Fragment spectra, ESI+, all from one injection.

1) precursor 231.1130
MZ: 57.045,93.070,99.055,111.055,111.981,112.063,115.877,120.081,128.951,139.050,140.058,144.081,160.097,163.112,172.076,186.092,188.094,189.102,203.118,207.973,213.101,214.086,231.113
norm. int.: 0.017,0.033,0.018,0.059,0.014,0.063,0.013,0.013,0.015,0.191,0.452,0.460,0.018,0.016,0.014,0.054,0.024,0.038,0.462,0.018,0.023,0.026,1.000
The ion is C13H15N2O2+. It comes off at 4.8 min.
Peaks: 231.113: C13H15N2O2+ (precursor); 214.086: C13H12NO2+ (loss of NH3); 203.118: C12H15N2O+ (loss of CO); 189.102: C11H13N2O+ (loss of C2H2O); 186.092: C12H12NO+ (loss of CH3NO); 144.081: C10H10N+ (loss of C3H5NO2); 140.058: C6H8N2O2+•; 139.050: C6H7N2O2+ (loss of C7H8); 111.055: C5H7N2O+ (loss of C8H8O); 93.070: C7H9+ (loss of C6H6N2O2)
Chance of each structure for C13H14N2O2 [M+H]+: Streptodiketopiperazine B, C=C1NC(=O)C(Cc2ccccc2)N(C)C1=O (38%); 3-(3-phenylpropylidene)piperazine-2,5-dione, O=C1CNC(=O)C(=CCCc2ccccc2)N1 (6%); 6-benzyl-4,7-diazaspiro[2.5]octane-5,8-dione, O=C1NC2(CC2)C(=O)NC1Cc1ccccc1 (4%); C=C1C(O)=NC(Cc2ccccc2)C(=O)N1C (in silico) (3%); not listed (49%)

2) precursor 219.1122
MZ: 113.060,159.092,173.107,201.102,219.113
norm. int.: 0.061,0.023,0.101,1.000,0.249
Likely formula C12H14N2O2 ([M+H]+, ion C12H15N2O2+). It comes off at 4.9 min.
Peaks: 219.113: C12H15N2O2+ (precursor); 201.102: C12H13N2O+ (loss of H2O); 173.107: C11H13N2+ (loss of CH2O2); 113.060: C6H9O2+ (loss of C6H6N2)

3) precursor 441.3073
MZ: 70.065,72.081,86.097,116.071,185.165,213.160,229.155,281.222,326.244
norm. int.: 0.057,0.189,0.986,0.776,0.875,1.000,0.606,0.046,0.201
Likely formula C22H40N4O5 ([M+H]+, ion C22H41N4O5+). It comes off at 4.9 min.
Peaks: 326.244: C17H32N3O3+ (loss of C5H9NO2); 281.222: C16H29N2O2+ (loss of C6H12N2O3); 229.155: C11H21N2O3+; 213.160: C11H21N2O2+; 185.165: C10H21N2O+; 116.071: C5H10NO2+; 86.097: C5H12N+; 72.081: C4H10N+; 70.065: C4H8N+

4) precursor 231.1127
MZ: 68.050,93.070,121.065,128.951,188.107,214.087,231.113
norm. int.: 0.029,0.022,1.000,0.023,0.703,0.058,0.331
The ion is C13H15N2O2+. It comes off at 5.4 min.
Peaks: 231.113: C13H15N2O2+ (precursor); 214.087: C13H12NO2+ (loss of NH3); 188.107: C12H14NO+ (loss of HNCO); 121.065: C8H9O+ (loss of C5H6N2O)

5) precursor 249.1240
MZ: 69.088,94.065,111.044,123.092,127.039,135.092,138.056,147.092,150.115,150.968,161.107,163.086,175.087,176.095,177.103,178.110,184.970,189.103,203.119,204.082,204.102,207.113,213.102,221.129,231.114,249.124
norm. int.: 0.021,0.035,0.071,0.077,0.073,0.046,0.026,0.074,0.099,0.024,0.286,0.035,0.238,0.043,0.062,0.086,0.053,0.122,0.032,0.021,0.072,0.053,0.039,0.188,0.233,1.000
Ion formula probably C13H17N2O3+. It comes off at 5.4 min.
Peaks: 249.124: C13H17N2O3+ (precursor); 231.114: C13H15N2O2+ (loss of H2O); 221.129: C12H17N2O2+ (loss of CO); 213.102: C13H13N2O+ (loss of 2 H2O); 207.113: C11H15N2O2+ (loss of C2H2O); 204.102: C12H14NO2+ (loss of CH3NO); 203.119: C12H15N2O+ (loss of CH2O2); 189.103: C11H13N2O+ (loss of C2H4O2); 178.110: C10H14N2O+•; 177.103: C10H13N2O+ (loss of C3H4O2); 176.095: C10H12N2O+•; 175.087: C10H11N2O+ (loss of C3H6O2); 163.086: C9H11N2O+ (loss of C4H6O2); 161.107: C10H13N2+ (loss of C3H4O3); 150.115: C9H14N2+•; 147.092: C9H11N2+ (loss of C4H6O3); 138.056: C7H8NO2+ (loss of C6H9NO); 135.092: C8H11N2+ (loss of C5H6O3); 127.039: C6H7O3+ (loss of C7H10N2); 123.092: C7H11N2+ (loss of C6H6O3); 111.044: C6H7O2+ (loss of C7H10N2O); 94.065: C6H8N+ (loss of C7H9NO3)

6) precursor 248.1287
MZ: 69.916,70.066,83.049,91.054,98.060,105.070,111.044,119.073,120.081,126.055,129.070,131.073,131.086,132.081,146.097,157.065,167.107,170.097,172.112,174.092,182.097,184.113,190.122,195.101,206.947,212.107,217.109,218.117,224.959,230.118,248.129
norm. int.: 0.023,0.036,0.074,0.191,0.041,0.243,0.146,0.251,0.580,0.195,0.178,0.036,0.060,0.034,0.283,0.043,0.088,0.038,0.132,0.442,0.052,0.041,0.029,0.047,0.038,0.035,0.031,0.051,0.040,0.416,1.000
The ion is C14H18NO3+. It comes off at 5.5 min.
Peaks: 248.129: C14H18NO3+ (precursor); 230.118: C14H16NO2+ (loss of H2O); 218.117: C13H16NO2+ (loss of CH2O); 212.107: C14H14NO+ (loss of 2 H2O); 195.101: C11H15O3+ (loss of C3H3N); 184.113: C13H14N+ (loss of CH2O2 + H2O); 182.097: C13H12N+ (loss of CH6O3); 174.092: C11H12NO+ (loss of C3H6O2); 172.112: C12H14N+ (loss of C2H4O3); 170.097: C12H12N+ (loss of C2H6O3); 167.107: C10H15O2+ (loss of C4H3NO); 157.065: C11H9O+ (loss of C3H9NO2); 146.097: C10H12N+ (loss of C4H6O3); 132.081: C9H10N+ (loss of C5H8O3); 131.086: C10H11+ (loss of C4H7NO3); 129.070: C10H9+ (loss of C4H9NO3); 126.055: C6H8NO2+ (loss of C8H10O); 120.081: C8H10N+ (loss of C6H8O3); 119.073: C8H9N+•; 111.044: C6H7O2+ (loss of C8H11NO); 105.070: C8H9+ (loss of C6H9NO3); 98.060: C5H8NO+ (loss of C9H10O2); 91.054: C7H7+ (loss of C7H11NO3); 83.049: C5H7O+ (loss of C9H11NO2); 70.066: C4H8N+ (loss of C10H10O3)

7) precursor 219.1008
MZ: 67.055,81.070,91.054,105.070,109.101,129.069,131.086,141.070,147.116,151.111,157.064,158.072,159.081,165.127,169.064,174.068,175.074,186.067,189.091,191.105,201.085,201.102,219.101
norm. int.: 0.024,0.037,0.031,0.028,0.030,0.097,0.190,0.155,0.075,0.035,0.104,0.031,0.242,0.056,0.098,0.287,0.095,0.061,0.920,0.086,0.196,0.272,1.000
The ion is C13H15O3+. It comes off at 5.6 min.
Peaks: 219.101: C13H15O3+ (precursor); 189.091: C12H13O2+ (loss of CH2O); 174.068: C11H10O2+•; 159.081: C11H11O+ (loss of C2H4O2); 141.070: C11H9+ (loss of C2H6O3); 131.086: C10H11+ (loss of C3H4O3); 129.069: C10H9+ (loss of C3H6O3); 81.070: C6H9+ (loss of C7H6O3)

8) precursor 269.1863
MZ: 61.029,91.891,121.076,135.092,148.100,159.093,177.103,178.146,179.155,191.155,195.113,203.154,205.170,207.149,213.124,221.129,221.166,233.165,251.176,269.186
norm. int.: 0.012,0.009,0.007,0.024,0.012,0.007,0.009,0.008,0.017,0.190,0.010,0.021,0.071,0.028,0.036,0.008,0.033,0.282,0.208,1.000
Likely formula C14H24N2O3 ([M+H]+, ion C14H25N2O3+). Class: Diazines. It comes off at 6.1 min.
Peaks: 269.186: C14H25N2O3+ (precursor); 251.176: C14H23N2O2+ (loss of H2O); 233.165: C14H21N2O+ (loss of 2 H2O); 221.166: C13H21N2O+ (loss of CH4O2); 213.124: C10H17N2O3+ (loss of C4H8); 207.149: C12H19N2O+ (loss of C2H6O2); 205.170: C13H21N2+ (loss of CH2O2 + H2O); 203.154: C13H19N2+ (loss of CH6O3); 191.155: C12H19N2+ (loss of C2H6O3); 179.155: C11H19N2+ (loss of C3H6O3); 135.092: C8H11N2+ (loss of C6H14O3); 61.029: C2H5O2+

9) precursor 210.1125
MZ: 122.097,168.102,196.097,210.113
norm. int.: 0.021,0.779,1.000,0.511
Likely formula C11H15NO3 ([M+H]+, ion C11H16NO3+). Class: Pyridines and derivatives. It comes off at 6.2 min.
Peaks: 210.113: C11H16NO3+ (precursor); 196.097: C10H14NO3+ (loss of CH2); 168.102: C9H14NO2+ (loss of C2H2O)

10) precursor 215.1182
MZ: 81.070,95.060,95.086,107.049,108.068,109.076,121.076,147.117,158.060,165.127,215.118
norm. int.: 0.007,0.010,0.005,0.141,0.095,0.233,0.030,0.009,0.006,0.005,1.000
Likely formula C13H14N2O ([M+H]+, ion C13H15N2O+). It comes off at 6.3 min.
Peaks: 215.118: C13H15N2O+ (precursor); 121.076: C7H9N2+ (loss of C6H6O); 109.076: C6H9N2+ (loss of C7H6O); 108.068: C6H8N2+•; 107.049: C7H7O+ (loss of C6H8N2); 95.060: C5H7N2+ (loss of C8H8O)

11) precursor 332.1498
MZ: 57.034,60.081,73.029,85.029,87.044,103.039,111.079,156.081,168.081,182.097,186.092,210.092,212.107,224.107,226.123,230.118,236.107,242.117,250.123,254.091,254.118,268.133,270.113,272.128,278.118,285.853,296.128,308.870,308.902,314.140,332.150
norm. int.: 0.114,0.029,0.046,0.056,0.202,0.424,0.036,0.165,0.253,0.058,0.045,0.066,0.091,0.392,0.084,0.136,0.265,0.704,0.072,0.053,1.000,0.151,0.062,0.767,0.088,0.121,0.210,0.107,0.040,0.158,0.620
Likely formula C18H21NO5 ([M+H]+, ion C18H22NO5+). It comes off at 6.3 min.
Peaks: 332.150: C18H22NO5+ (precursor); 314.140: C18H20NO4+ (loss of H2O); 296.128: C18H18NO3+ (loss of 2 H2O); 278.118: C18H16NO2+ (loss of 3 H2O); 272.128: C16H18NO3+ (loss of C2H4O2); 270.113: C16H16NO3+ (loss of C2H6O2); 268.133: C17H18NO2+ (loss of CH2O2 + H2O); 254.118: C16H16NO2+ (loss of C2H6O3); 250.123: C17H16NO+ (loss of CH6O4); 242.117: C15H16NO2+ (loss of C3H6O3); 236.107: C16H14NO+ (loss of C2H8O4); 230.118: C14H16NO2+ (loss of C4H6O3); 226.123: C15H16NO+ (loss of C3H6O4); 224.107: C15H14NO+ (loss of C3H8O4); 212.107: C14H14NO+ (loss of C4H8O4); 210.092: C14H12NO+ (loss of C4H10O4); 186.092: C12H12NO+ (loss of C6H10O4); 182.097: C13H12N+ (loss of C5H10O5); 168.081: C12H10N+ (loss of C6H12O5); 156.081: C11H10N+ (loss of C7H12O5); 103.039: C4H7O3+; 87.044: C4H7O2+; 85.029: C4H5O2+; 73.029: C3H5O2+; 57.034: C3H5O+

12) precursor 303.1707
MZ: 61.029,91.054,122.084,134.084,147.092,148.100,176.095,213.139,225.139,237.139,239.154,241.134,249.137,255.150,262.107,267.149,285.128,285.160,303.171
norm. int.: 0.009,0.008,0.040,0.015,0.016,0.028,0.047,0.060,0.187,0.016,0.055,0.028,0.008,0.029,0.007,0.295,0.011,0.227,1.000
Likely formula C17H22N2O3 ([M+H]+, ion C17H23N2O3+). It comes off at 6.3 min.
Peaks: 303.171: C17H23N2O3+ (precursor); 285.160: C17H21N2O2+ (loss of H2O); 267.149: C17H19N2O+ (loss of 2 H2O); 255.150: C16H19N2O+ (loss of CH4O2); 241.134: C15H17N2O+ (loss of C2H6O2); 239.154: C16H19N2+ (loss of CH2O2 + H2O); 237.139: C16H17N2+ (loss of CH6O3); 225.139: C15H17N2+ (loss of C2H6O3); 213.139: C14H17N2+ (loss of C3H6O3); 176.095: C10H12N2O+•; 147.092: C9H11N2+ (loss of C8H12O3); 122.084: C7H10N2+•

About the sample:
Mass spectrometer: Q Exactive
Study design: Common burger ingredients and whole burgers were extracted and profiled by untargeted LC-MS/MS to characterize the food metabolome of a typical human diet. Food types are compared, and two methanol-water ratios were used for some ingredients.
Extract: methanol-water 1:1
Material: Fries
Method: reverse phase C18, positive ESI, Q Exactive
Project: Burger ingredients common human diet
